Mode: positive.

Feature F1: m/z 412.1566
ions = [(274.1024,16,"C12H18O7+•"),(288.1185,15),(292.1133,12),(302.0980,16,"C16H16NO5+"),(306.1288,17,"C16H20NO5+"),(316.1137,17,"C17H18NO5+ loss of C2H8O4"),(317.0982,19,"C17H17O6+ loss of C2H9NO3"),(317.1338,13,"C18H21O5+ loss of CH5NO4"),(320.1081,25,"C16H18NO6+ loss of C3H8O3"),(320.1431,12),(331.1139,14,"C18H19O6+ loss of CH7NO3"),(334.1237,36,"C17H20NO6+ loss of C2H6O3"),(335.1075,14,"C17H19O7+ loss of C2H7NO2"),(338.1197,12,"C16H20NO7+ loss of C3H6O2"),(348.1025,17,"C17H18NO7+ loss of C2H8O2"),(348.1403,13,"C18H22NO6+ loss of CH2O2 + H2O"),(349.1233,15,"C18H21O7+ loss of CH5NO2"),(352.1348,19,"C17H22NO7+ loss of C2H4O2"),(359.1450,15),(362.0832,14),(362.1183,42,"C18H20NO7+ loss of CH6O2"),(362.1554,15),(363.1015,12),(366.1497,19,"C18H24NO7+ loss of CH2O2"),(376.1344,20,"C19H22NO7+ loss of 2 H2O"),(377.1189,27,"C19H21O8+ loss of H2O + NH3"),(377.1555,26),(380.0916,17),(380.1282,81,"C18H22NO8+ loss of CH4O"),(394.1088,14),(394.1442,58,"C19H24NO8+ loss of H2O"),(394.1794,36),(394.2162,13),(395.1279,35,"C19H23O9+ loss of NH3"),(395.1636,20),(412.1544,100,"precursor")]
Annotation: Ion formula C19H26NO9+; adduct and structure open. (p = 0.90). RT = 3.9 min

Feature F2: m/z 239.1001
ions = [(123.0789,4,"C8H11O+"),(133.0632,6,"C9H9O+"),(133.0744,8,"C8H9N2+"),(133.0997,5,"C10H13+"),(134.0584,9,"C8H8NO+"),(137.0582,5,"C8H9O2+"),(147.0787,4,"C10H11O+ loss of CH4N2O3"),(151.0735,6,"C9H11O2+ loss of C2H4N2O2"),(161.0580,6,"C10H9O2+ loss of CH6N2O2"),(161.0690,28,"C9H9N2O+ loss of C2H6O3"),(161.0941,7),(162.0530,19,"C9H8NO2+ loss of C2H7NO2"),(165.0529,4,"C9H9O3+ loss of C2H6N2O"),(175.1097,5),(178.0842,11,"C10H12NO2+ loss of CH3NO2"),(179.0680,10,"C10H11O3+ loss of CH4N2O"),(179.0792,18,"C9H11N2O2+ loss of C2H4O2"),(179.1043,7),(180.0634,7,"C9H10NO3+ loss of C2H5NO"),(180.0871,8,"C9H12N2O2+•"),(189.0634,5,"C10H9N2O2+ loss of CH6O2"),(190.0475,5,"C10H8NO3+ loss of CH7NO"),(193.0833,5),(193.0947,7,"C10H13N2O2+ loss of CH2O2"),(193.1200,4),(194.0787,6,"C10H12NO3+ loss of CH3NO"),(194.1024,4,"C10H14N2O2+•"),(203.1042,4),(207.0737,25,"C10H11N2O3+ loss of CH4O"),(207.0973,5),(207.1102,4),(208.0579,23,"C10H10NO4+ loss of CH5N"),(221.0895,8,"C11H13N2O3+ loss of H2O"),(221.1143,8),(222.0733,17,"C11H12NO4+ loss of NH3"),(239.0996,100,"precursor")]
Annotation: Ion formula C11H15N2O4+; adduct and structure open. (p = 0.99). RT = 3.5 min

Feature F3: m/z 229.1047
ions = [(123.0426,2),(123.0791,10,"C8H11O+"),(127.0737,2),(133.0633,6,"C9H9O+ loss of C2H8O4"),(133.0996,3),(135.0788,3),(137.0581,72,"C8H9O2+ loss of C3H8O3"),(137.0945,3),(141.0530,3),(148.0353,3),(151.0736,19,"C9H11O2+ loss of C2H6O3"),(155.0684,7,"C8H11O3+ loss of C3H6O2"),(161.0577,2),(165.0527,18,"C9H9O3+ loss of C2H8O2"),(165.0891,10,"C10H13O2+ loss of CH2O2 + H2O"),(169.0477,4),(169.0839,100,"C9H13O3+ loss of C2H4O2"),(179.0682,10,"C10H11O3+ loss of CH6O2"),(183.0992,3),(184.1310,3),(193.0834,2),(197.0784,13,"C10H13O4+ loss of CH4O"),(211.0940,6,"C11H15O4+ loss of H2O"),(229.1054,11,"precursor")]
Annotation: Ion C11H17O5+, likely [M+H]+ of C11H16O5; structure open. (p = 0.84). RT = 3.5 min

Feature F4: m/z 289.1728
ions = [(144.0638,21,"C6H10NO3+"),(146.1158,100,"C7H16NO2+"),(156.0637,4,"C7H10NO3+"),(175.0845,11,"C10H11N2O+"),(183.0993,3),(184.1310,6,"C10H18NO2+"),(197.1258,7,"C10H17N2O2+ loss of C3H8O3"),(211.1415,16,"C11H19N2O2+ loss of C2H6O3"),(212.1256,17,"C11H18NO3+ loss of C2H7NO2"),(229.0831,3),(239.1150,3),(257.1259,5),(257.1462,4,"C12H21N2O4+ loss of CH4O"),(271.1620,21,"C13H23N2O4+ loss of H2O"),(272.1459,23,"C13H22NO5+ loss of NH3"),(289.1727,15,"precursor")]
Annotation: Ion C13H25N2O5+, likely [M+H]+ of C13H24N2O5; structure open. Likely class: Carboxylic acids and derivatives. (p = 0.98). RT = 3.7 min.
Candidates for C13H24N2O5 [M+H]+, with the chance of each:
- COC(=O)C(N)CCC(=O)NC(CC(C)C)C(=O)OC (in silico) (12%)
- none of these (88%)

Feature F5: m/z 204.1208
ions = [(127.0738,2),(137.0580,100,"C8H9O2+ loss of CH9NO2"),(141.0893,2),(155.0684,9,"C8H11O3+ loss of CH7NO"),(169.0838,13,"C9H13O3+ loss of H2O + NH3"),(173.0787,12,"C8H13O4+ loss of CH5N"),(187.0941,22,"C9H15O4+ loss of NH3")]
Annotation: Ion formula C9H18NO4+; adduct and structure open. (p = 1.00). RT = 3.9 min

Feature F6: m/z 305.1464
ions = [(120.0794,5,"C8H10N+"),(123.0790,3,"C8H11O+"),(157.0993,4,"C12H13+"),(171.0782,3,"C12H11O+"),(171.1148,3,"C13H15+"),(172.1312,3),(173.0941,3,"C12H13O+"),(173.1349,6),(180.0998,3,"C10H14NO2+"),(185.0938,4,"C13H13O+"),(188.1045,2,"C12H14NO+"),(199.1093,3,"C14H15O+"),(200.1044,3,"C13H14NO+"),(203.1038,2),(213.0884,2,"C14H13O2+ loss of C2H8N2O2"),(213.0997,2),(217.0832,3,"C13H13O3+ loss of C3H8N2O"),(217.1202,3,"C14H17O2+ loss of C2H4N2O2"),(227.0679,2),(227.1036,3,"C15H15O2+ loss of CH6N2O2"),(231.0985,4,"C14H15O3+ loss of C2H6N2O"),(241.0942,2),(241.1179,2),(243.1097,4,"C14H15N2O2+ loss of C2H6O2"),(245.0775,3,"C14H13O4+ loss of C2H8N2"),(245.0896,3,"C13H13N2O3+ loss of C3H8O"),(245.1255,59,"C14H17N2O2+ loss of C2H4O2"),(259.1285,3),(260.1243,3,"C15H18NO3+ loss of CH3NO"),(261.1205,2),(273.0852,3),(273.1206,14,"C15H17N2O3+ loss of CH4O"),(287.0997,11),(287.1239,3),(288.1196,3,"C16H18NO4+ loss of NH3"),(305.1465,100,"precursor")]
Annotation: Ion formula probably C16H21N2O4+. (p = 0.72). RT = 3.9 min

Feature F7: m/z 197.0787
ions = [(121.0633,4),(123.0060,3),(123.0427,6,"C7H7O2+ loss of C3H6O2"),(123.0790,42,"C8H11O+ loss of C2H2O3"),(123.1153,3),(125.0581,2),(133.0632,18,"C9H9O+ loss of CH2O2 + H2O"),(133.0996,18),(135.0788,3),(135.1152,4),(137.0218,5,"C7H5O3+ loss of C3H8O"),(137.0581,100,"C8H9O2+ loss of C2H4O2"),(137.0944,15),(138.0657,3),(139.0736,8,"C8H11O2+ loss of C2H2O2"),(141.0529,3),(151.0735,82,"C9H11O2+ loss of CH2O2"),(151.1098,8),(153.0526,2),(155.0682,7,"C8H11O3+ loss of C2H2O"),(155.1242,2),(161.0579,4),(161.0941,11),(165.0526,18,"C9H9O3+ loss of CH4O"),(165.0884,5),(169.0474,11,"C8H9O4+ loss of C2H4"),(169.0838,32,"C9H13O3+ loss of CO"),(169.1203,7),(179.0682,19,"C10H11O3+ loss of H2O"),(179.1045,22),(179.1237,14),(179.1520,42),(197.0784,31,"precursor")]
Annotation: Ion formula C10H13O4+; adduct and structure open. (p = 1.00). RT = 3.7 min

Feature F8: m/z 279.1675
ions = [(120.0794,86,"C8H10N+"),(131.0841,5,"C10H11+"),(145.0994,8,"C11H13+"),(147.0788,5,"C10H11O+"),(149.0216,80,"C8H5O3+"),(159.0785,8,"C11H11O+"),(162.0890,4,"C10H12NO+"),(163.0734,5,"C10H11O2+"),(173.0941,9,"C12H13O+"),(174.0888,4,"C11H12NO+"),(177.0884,5,"C11H13O2+"),(187.0725,5,"C12H11O2+ loss of C3H12N2O"),(187.1088,6,"C13H15O+ loss of C2H8N2O2"),(190.1201,6,"C12H16NO+ loss of C3H7NO2"),(191.0672,5,"C11H11O3+ loss of C4H12N2"),(191.1038,7,"C12H15O2+ loss of C3H8N2O"),(195.0629,15),(201.0879,7,"C13H13O2+ loss of C2H10N2O"),(205.0827,5,"C12H13O3+ loss of C3H10N2"),(215.1035,6,"C14H15O2+ loss of CH8N2O"),(215.1147,18,"C13H15N2O+ loss of C2H8O2"),(219.0623,5),(219.0981,11,"C13H15O3+ loss of C2H8N2"),(219.1098,11,"C12H15N2O2+ loss of C3H8O"),(219.1460,5,"C13H19N2O+ loss of C2H4O2"),(233.1134,8),(233.1255,5,"C13H17N2O2+ loss of C2H6O"),(234.1094,11,"C13H16NO3+ loss of C2H7N"),(237.0844,7),(247.1040,15),(247.1409,22,"C14H19N2O2+ loss of CH4O"),(261.1053,7),(261.1202,9),(261.1562,5,"C15H21N2O2+ loss of H2O"),(262.1040,5),(279.1666,100,"precursor")]
Annotation: Ion C15H23N2O3+, likely [M+H]+ of C15H22N2O3; structure open. (p = 0.81). RT = 3.5 min

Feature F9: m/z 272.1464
ions = [(129.0895,7,"C7H13O2+"),(130.0847,3),(133.0631,2),(144.0638,51,"C6H10NO3+"),(151.0736,3),(156.0637,7,"C7H10NO3+"),(159.0631,2),(166.1206,2),(170.0791,5,"C8H12NO3+"),(180.0638,3),(180.0998,2),(194.0787,2),(198.1464,7,"C11H20NO2+ loss of C2H2O3"),(212.0889,5,"C10H14NO4+ loss of C3H8O"),(212.1256,100,"C11H18NO3+ loss of C2H4O2"),(222.1092,3),(236.1247,4),(237.1092,4),(240.0842,4),(240.1202,4,"C12H18NO4+ loss of CH4O"),(254.1352,5,"C13H20NO4+ loss of H2O"),(254.1723,2),(255.1189,3),(272.1461,97,"precursor")]
Annotation: Ion formula C13H22NO5+; adduct and structure open. (p = 0.99). RT = 3.5 min

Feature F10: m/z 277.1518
ions = [(120.0794,41,"C8H10N+"),(130.0847,100,"C6H12NO2+"),(232.1302,3),(245.0526,4),(277.1513,26,"precursor")]
Annotation: Ion C15H21N2O3+, likely [M+H]+ of C15H20N2O3; structure open. Likely class: Carboxylic acids and derivatives. (p = 0.87). RT = 3.6 min

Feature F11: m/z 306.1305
ions = [(121.0634,18,"C8H9O+"),(131.0475,5,"C9H7O+"),(135.0788,4,"C9H11O+"),(149.0579,24,"C9H9O2+"),(163.0737,4,"C10H11O2+"),(166.0842,9,"C9H12NO2+"),(172.0735,3,"C11H10NO+"),(174.0891,3,"C11H12NO+"),(186.0891,14,"C12H12NO+"),(188.0891,3,"C8H14NO4+"),(190.0837,4,"C11H12NO2+"),(200.1044,10,"C13H14NO+"),(204.0994,5,"C12H14NO2+"),(206.1151,33,"C12H16NO2+"),(211.0939,3,"C11H15O4+ loss of C5H5NO"),(214.0836,20,"C13H12NO2+ loss of C3H8O3"),(218.1148,3,"C13H16NO2+ loss of C3H4O3"),(228.0988,9,"C14H14NO2+ loss of C2H6O3"),(232.0930,5),(232.1295,4,"C14H18NO2+ loss of C2H2O3"),(239.0886,3,"C12H15O5+ loss of C4H5N"),(246.1093,45,"C14H16NO3+ loss of C2H4O2"),(246.1444,6),(256.0932,4,"C15H14NO3+ loss of CH6O2"),(260.1239,5),(260.1613,3),(265.1017,5),(274.0670,4),(274.1034,14,"C15H16NO4+ loss of CH4O"),(274.1398,13),(274.1774,3),(288.1190,23,"C16H18NO4+ loss of H2O"),(288.1556,13),(288.1926,7),(292.1146,3,"C15H18NO5+ loss of CH2"),(306.1295,100,"precursor")]
Annotation: Ion formula C16H20NO5+; adduct and structure open. (p = 1.00). RT = 3.9 min

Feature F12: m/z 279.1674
ions = [(120.0794,74,"C8H10N+"),(121.0634,3),(132.1004,3),(149.0215,12,"C8H5O3+"),(163.0734,4,"C10H11O2+"),(173.0940,2),(180.0997,100,"C10H14NO2+ loss of C5H9NO"),(201.0885,2),(219.0987,3),(219.1462,4),(279.1670,10,"precursor")]
Annotation: Ion C15H23N2O3+, likely [M+H]+ of C15H22N2O3; structure open. Likely class: Carboxylic acids and derivatives. (p = 0.97). RT = 3.9 min

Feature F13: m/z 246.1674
ions = [(122.0948,2),(123.0791,10,"C8H11O+"),(127.0739,2),(133.0631,3),(137.0581,12),(137.0945,16,"C9H13O+"),(140.1054,32,"C8H14NO+"),(147.0786,6,"C10H11O+ loss of C2H13NO3"),(151.0735,34,"C9H11O2+ loss of C3H13NO2"),(154.0845,4),(165.0891,17,"C10H13O2+ loss of C2H11NO2"),(168.1362,7,"C10H18NO+ loss of C2H6O3"),(169.0839,69,"C9H13O3+ loss of C3H11NO"),(169.1201,2),(172.0865,4),(172.0948,2),(172.1311,100,"C9H18NO2+ loss of C3H6O2"),(179.0682,14),(182.1152,3),(186.1467,4),(197.0784,32),(197.1149,4),(200.1618,3),(205.0815,3),(211.0935,4),(214.1205,3),(215.0888,16),(228.0629,3),(228.1353,2),(229.1042,5),(246.1670,51,"precursor")]
Annotation: Ion formula C12H24NO4+; adduct and structure open. (p = 1.00). RT = 3.7 min

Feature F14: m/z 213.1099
ions = [(121.0634,11,"C8H9O+ loss of C3H8O3"),(121.0998,10,"C9H13+ loss of C2H4O4"),(123.0425,2),(123.0790,3),(125.0582,6,"C7H9O2+ loss of C4H8O2"),(125.0946,6,"C8H13O+ loss of C3H4O3"),(127.0736,3),(129.0681,2),(129.0895,3),(131.0840,25,"C10H11+ loss of CH6O4"),(133.0630,2),(133.0995,2),(135.0424,4,"C8H7O2+ loss of C3H10O2"),(135.0788,24,"C9H11O+ loss of C2H6O3"),(137.0579,2),(139.0373,4,"C7H7O3+ loss of C4H10O"),(139.0737,7,"C8H11O2+ loss of C3H6O2"),(149.0943,43,"C10H13O+ loss of CH2O2 + H2O"),(153.0528,18,"C8H9O3+ loss of C3H8O"),(153.0891,27,"C9H13O2+ loss of C2H4O2"),(155.0683,7,"C8H11O3+ loss of C3H6O"),(157.0988,2),(159.0785,36,"C11H11O+ loss of 3 H2O"),(163.0369,2),(163.0734,10,"C10H11O2+ loss of CH6O2"),(167.0681,5,"C9H11O3+ loss of C2H6O"),(167.1046,12,"C10H15O2+ loss of CH2O2"),(169.0839,2),(171.0993,3),(177.0888,100,"C11H13O2+ loss of 2 H2O"),(181.0473,5),(181.0837,14,"C10H13O3+ loss of CH4O"),(195.0625,2),(195.0991,34,"C11H15O3+ loss of H2O"),(213.1095,25,"precursor")]
Annotation: Ion formula C11H17O4+; adduct and structure open. (p = 1.00). RT = 3.8 min

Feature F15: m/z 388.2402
ions = [(144.0637,24,"C6H10NO3+"),(158.0792,6,"C7H12NO3+"),(159.0632,5,"C7H11O4+"),(176.0895,100,"C7H14NO4+"),(185.1625,43,"C10H21N2O+"),(213.1570,14,"C11H21N2O2+"),(275.1565,7,"C12H23N2O5+"),(289.1722,8,"C13H25N2O5+ loss of C5H9NO"),(293.0983,3),(307.1133,2),(321.0926,3),(325.1247,3),(339.1027,2),(353.1189,5),(353.1555,2),(371.1287,4),(388.2421,12,"precursor")]
Annotation: Ion C18H34N3O6+, likely [M+H]+ of C18H33N3O6; structure open. (p = 0.96). RT = 3.6 min

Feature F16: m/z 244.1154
ions = [(124.0742,17,"C7H10NO+"),(141.0894,2),(152.0688,7,"C8H10NO2+ loss of C3H8O3"),(156.1000,15,"C8H14NO2+ loss of C3H4O3"),(184.0945,70,"C9H14NO3+ loss of C2H4O2"),(212.0891,100,"C10H14NO4+ loss of CH4O")]
Annotation: Ion C11H18NO5+, likely [M+H]+ of C11H17NO5; structure open. Likely class: Carboxylic acids and derivatives. (p = 0.97). RT = 4.0 min

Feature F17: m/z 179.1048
ions = [(121.0634,4,"C8H9O+ loss of C3H6O"),(121.0997,2),(123.0428,3,"C7H7O2+ loss of C4H8"),(123.0793,3,"C8H11O+ loss of C3H4O"),(123.1153,2),(131.0841,2,"C10H11+ loss of CH4O2"),(133.0634,4,"C9H9O+ loss of C2H6O"),(133.0996,53,"C10H13+ loss of CH2O2"),(134.1030,3),(135.0789,2),(135.1152,3,"C10H15+ loss of CO2"),(137.0582,3,"C8H9O2+ loss of C3H6"),(137.0944,3,"C9H13O+ loss of C2H2O"),(137.9859,1),(138.0533,1),(143.0838,2),(146.0709,2),(147.0422,1),(151.0737,3,"C9H11O2+ loss of C2H4"),(151.1100,4,"C10H15O+ loss of CO"),(161.0577,3),(161.0941,21,"C11H13O+ loss of H2O"),(162.1259,1),(163.1287,2),(177.1448,2),(179.1045,100,"precursor")]
Annotation: Ion formula C11H15O2+; adduct and structure open. (p = 1.00). RT = 3.8 min

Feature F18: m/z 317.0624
ions = [(146.1157,3),(285.1209,4),(302.0384,97,"C15H10O7+•"),(317.0617,100,"precursor")]
Annotation: Ion formula C16H13O7+; adduct and structure open. (p = 0.99). RT = 3.8 min

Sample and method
Instrument: Orbitrap Fusion
Preparation in this study: Positive mode LC-MS/MS on an Orbitrap Fusion; MS2 acquisition.
Method: positive mode, MS2, Orbitrap Fusion
Study: DOM Interlab-LCMS 2021 - lab20
